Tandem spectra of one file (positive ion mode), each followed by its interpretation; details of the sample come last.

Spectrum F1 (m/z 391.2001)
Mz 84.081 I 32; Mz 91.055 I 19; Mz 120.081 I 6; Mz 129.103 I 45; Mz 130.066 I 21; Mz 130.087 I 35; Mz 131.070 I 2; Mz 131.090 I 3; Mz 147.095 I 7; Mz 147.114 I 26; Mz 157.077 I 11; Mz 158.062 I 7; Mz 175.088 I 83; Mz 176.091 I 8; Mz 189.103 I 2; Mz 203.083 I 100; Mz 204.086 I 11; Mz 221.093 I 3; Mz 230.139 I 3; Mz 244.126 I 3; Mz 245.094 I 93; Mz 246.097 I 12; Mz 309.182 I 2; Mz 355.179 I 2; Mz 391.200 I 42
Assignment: Likely formula C19H26N4O5 ([M+H]+, ion C19H27N4O5+). Class: Carboxylic acids and derivatives. It comes off at 47 s.
Structure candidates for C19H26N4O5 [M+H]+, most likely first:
  NCCCCC(NC(=O)CC1NC(=O)C(Cc2ccccc2)NC1=O)C(=O)O (in silico): 0.19
  none of these: 0.81
Annotated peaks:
  391.200 C19H27N4O5+ precursor
  245.094 C13H13N2O3+
  203.083 C11H11N2O2+
  175.088 C10H11N2O+
  158.062 C10H8NO+
  157.077 C10H9N2+
  147.114 C6H15N2O2+
  130.087 C6H12NO2+
  130.066 C9H8N+
  129.103 C6H13N2O+
  120.081 C8H10N+
  91.055 C7H7+
  84.081 C5H10N+

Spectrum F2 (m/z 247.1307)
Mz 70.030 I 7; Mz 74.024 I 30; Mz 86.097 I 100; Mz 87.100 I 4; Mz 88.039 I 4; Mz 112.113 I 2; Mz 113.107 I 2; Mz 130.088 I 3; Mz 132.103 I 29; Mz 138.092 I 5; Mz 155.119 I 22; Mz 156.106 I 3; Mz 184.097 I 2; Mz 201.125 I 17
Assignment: Likely formula C10H18N2O5 ([M+H]+, ion C10H19N2O5+). It comes off at 44 s.
Structure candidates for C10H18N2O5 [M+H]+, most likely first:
  beta-Aspartylleucine, CC(C)CC(NC(=O)CC(N)C(=O)O)C(=O)O: 0.45
  none of these: 0.55
Annotated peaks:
  201.125 C9H17N2O3+ loss of CH2O2
  155.119 C8H15N2O+ loss of C2H4O4
  138.092 C8H12NO+
  132.103 C6H14NO2+
  86.097 C5H12N+
  74.024 C2H4NO2+
  70.030 C3H4NO+

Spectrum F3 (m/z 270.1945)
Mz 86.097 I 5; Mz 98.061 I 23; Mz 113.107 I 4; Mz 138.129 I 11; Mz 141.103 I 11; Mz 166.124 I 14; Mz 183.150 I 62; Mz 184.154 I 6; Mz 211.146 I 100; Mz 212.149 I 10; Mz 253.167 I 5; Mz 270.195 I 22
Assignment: Likely formula C12H23N5O2 ([M+H]+, ion C12H24N5O2+). It comes off at 48 s.
Structure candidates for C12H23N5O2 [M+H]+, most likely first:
  cyclo(L-Leu-Arg), CC(C)CC1NC(=O)C(CCCNC(=N)N)NC1=O: 0.44
  CCC(C)C1NC(=O)C(CCCNC(=N)N)NC1=O (in silico): 0.07
  none of these: 0.49
Annotated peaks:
  270.195 C12H24N5O2+ precursor
  253.167 C12H21N4O2+ loss of NH3
  211.146 C11H19N2O2+ loss of CH5N3
  183.150 C10H19N2O+ loss of C2H5N3O
  166.124 C10H16NO+
  141.103 C7H13N2O+
  138.129 C9H16N+
  113.107 C6H13N2+
  98.061 C5H8NO+
  86.097 C5H12N+

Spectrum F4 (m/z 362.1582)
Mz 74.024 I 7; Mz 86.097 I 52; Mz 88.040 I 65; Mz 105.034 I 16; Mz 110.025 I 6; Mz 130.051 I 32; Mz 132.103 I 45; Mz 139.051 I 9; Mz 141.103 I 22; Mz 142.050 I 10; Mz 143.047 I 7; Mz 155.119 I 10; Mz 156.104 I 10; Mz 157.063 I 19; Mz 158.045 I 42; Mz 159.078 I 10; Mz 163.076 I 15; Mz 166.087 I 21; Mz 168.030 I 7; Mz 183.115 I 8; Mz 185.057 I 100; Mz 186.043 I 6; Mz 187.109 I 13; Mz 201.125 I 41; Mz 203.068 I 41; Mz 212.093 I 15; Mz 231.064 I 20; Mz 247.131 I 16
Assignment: Likely formula C14H23N3O8 ([M+H]+, ion C14H24N3O8+). Class: Polypeptides. It comes off at 47 s.
Structure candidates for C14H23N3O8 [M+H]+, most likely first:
  Asp-Asp-Ile, CCC(C)C(NC(=O)C(CC(=O)O)NC(=O)C(N)CC(=O)O)C(=O)O: 0.13
  Asp-Asp-Leu, CC(C)CC(NC(=O)C(CC(=O)O)NC(=O)C(N)CC(=O)O)C(=O)O: 0.11
  none of these: 0.76
Annotated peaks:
  247.131 C10H19N2O5+
  212.093 C10H14NO4+
  203.068 C7H11N2O5+
  201.125 C9H17N2O3+
  187.109 C8H15N2O3+
  185.057 C7H9N2O4+
  183.115 C9H15N2O2+
  168.030 C7H6NO4+
  166.087 C9H12NO2+
  163.076 C10H11O2+
  159.078 C6H11N2O3+
  158.045 C6H8NO4+
  157.063 C6H9N2O3+
  156.104 C8H14NO2+
  155.119 C8H15N2O+
  143.047 C5H7N2O3+
  142.050 C6H8NO3+
  141.103 C7H13N2O+
  139.051 C6H7N2O2+
  132.103 C6H14NO2+
  130.051 C5H8NO3+
  110.025 C5H4NO2+
  105.034 C7H5O+
  88.040 C3H6NO2+
  86.097 C5H12N+
  74.024 C2H4NO2+

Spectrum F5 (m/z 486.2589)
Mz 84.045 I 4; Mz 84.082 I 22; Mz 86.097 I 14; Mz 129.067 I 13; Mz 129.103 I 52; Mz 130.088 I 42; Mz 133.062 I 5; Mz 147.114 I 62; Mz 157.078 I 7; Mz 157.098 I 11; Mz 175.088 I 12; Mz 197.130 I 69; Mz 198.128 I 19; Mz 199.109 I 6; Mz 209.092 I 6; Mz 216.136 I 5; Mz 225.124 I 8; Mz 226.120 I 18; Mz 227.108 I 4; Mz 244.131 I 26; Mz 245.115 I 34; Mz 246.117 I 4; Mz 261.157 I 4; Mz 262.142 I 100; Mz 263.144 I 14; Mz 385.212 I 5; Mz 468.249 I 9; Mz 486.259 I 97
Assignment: Likely formula C21H35N5O8 ([M+H]+, ion C21H36N5O8+). Class: Polypeptides. It comes off at 49 s.
Structure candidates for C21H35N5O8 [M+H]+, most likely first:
  CCC(C)C(NC(=O)C1CCC(=O)N1)C(=O)NC(CC(=O)O)C(=O)NC(CCCCN)C(=O)O (in silico): 0.10
  CC(C)CC(NC(=O)C1CCC(=O)N1)C(=O)NC(CC(=O)O)C(=O)NC(CCCCN)C(=O)O (in silico): 0.04
  none of these: 0.86
Annotated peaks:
  486.259 C21H36N5O8+ precursor
  468.249 C21H34N5O7+ loss of H2O
  385.212 C17H29N4O6+
  262.142 C10H20N3O5+
  261.157 C10H21N4O4+
  245.115 C10H17N2O5+
  244.131 C10H18N3O4+
  227.108 C15H15O2+
  226.120 C10H16N3O3+
  225.124 C11H17N2O3+
  216.136 C9H18N3O3+
  209.092 C10H13N2O3+
  199.109 C9H15N2O3+
  198.128 C14H16N+
  197.130 C10H17N2O2+
  175.088 C10H11N2O+
  157.098 C7H13N2O2+
  157.078 C10H9N2+
  147.114 C6H15N2O2+
  133.062 C4H9N2O3+
  130.088 C6H12NO2+
  129.103 C6H13N2O+
  129.067 C5H9N2O2+
  86.097 C5H12N+
  84.082 C5H10N+
  84.045 C4H6NO+

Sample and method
Organism: Homo sapiens
Acquired on: maXis
Preparation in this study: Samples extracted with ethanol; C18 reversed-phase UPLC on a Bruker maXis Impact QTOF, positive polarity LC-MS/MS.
Material: feces
Method: C18 RP-UPLC maXis Impact positive mode
Clinical group: healthy late preterm infant
